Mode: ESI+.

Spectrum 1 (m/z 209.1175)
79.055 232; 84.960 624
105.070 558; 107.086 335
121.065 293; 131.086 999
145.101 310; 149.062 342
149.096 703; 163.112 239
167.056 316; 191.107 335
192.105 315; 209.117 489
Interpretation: Composition C12H17O3+; not identified further. Retention 1.9 min.
Peak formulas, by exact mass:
79.055 C6H7+
105.070 C8H9+
107.086 C8H11+
121.065 C8H9O+
131.086 C10H11+
145.101 C11H13+
149.096 C10H13O+
163.112 C11H15O+
191.107 C12H15O2+
209.117 precursor

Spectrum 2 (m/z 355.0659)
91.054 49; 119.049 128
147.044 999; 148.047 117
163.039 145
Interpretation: Likely formula C15H14O10 ([M+H]+, ion C15H15O10+). Retention 1.9 min.
Structure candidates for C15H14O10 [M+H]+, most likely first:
O=C(O)CC(O)(C(=O)O)C(OC(=O)C=Cc1ccc(O)cc1)C(=O)O 0.48
none of these 0.52
Peak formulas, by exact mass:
91.054 C7H7+
119.049 C8H7O+
147.044 C9H7O2+
163.039 C9H7O3+

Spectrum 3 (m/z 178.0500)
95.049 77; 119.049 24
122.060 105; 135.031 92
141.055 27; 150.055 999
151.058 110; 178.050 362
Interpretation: Composition C9H8NO3+; not identified further. Retention 1.9 min.
Peak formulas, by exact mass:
95.049 C6H7O+
122.060 C7H8NO+
150.055 C8H8NO2+
178.050 precursor

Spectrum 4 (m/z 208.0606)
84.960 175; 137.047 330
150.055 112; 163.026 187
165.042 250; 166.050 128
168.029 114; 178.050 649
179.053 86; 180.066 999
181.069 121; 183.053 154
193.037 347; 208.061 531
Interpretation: Composition C10H10NO4+; not identified further. Retention 1.9 min.
Peak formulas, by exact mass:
137.047 C7H7NO2+•
150.055 C8H8NO2+
163.026 C8H5NO3+•
165.042 C8H7NO3+•
166.050 C8H8NO3+
168.029 C7H6NO4+
178.050 C9H8NO3+
180.066 C9H10NO3+
183.053 C8H9NO4+•
193.037 C9H7NO4+•
208.061 precursor

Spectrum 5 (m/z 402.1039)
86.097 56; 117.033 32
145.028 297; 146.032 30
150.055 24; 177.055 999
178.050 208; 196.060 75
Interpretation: Composition C16H20NO11+; not identified further. Retention 1.9 min.
Peak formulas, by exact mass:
145.028 C9H5O2+
177.055 C10H9O3+
178.050 C9H8NO3+
196.060 C9H10NO4+

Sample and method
Sample origin: Zea mays with Bacillus subtilis
Instrument: Q-Exactive
Preparation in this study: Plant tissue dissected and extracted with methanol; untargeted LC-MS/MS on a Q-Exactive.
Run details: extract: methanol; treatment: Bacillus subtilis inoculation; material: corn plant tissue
Dataset: Corn-Bacillus Interaction V
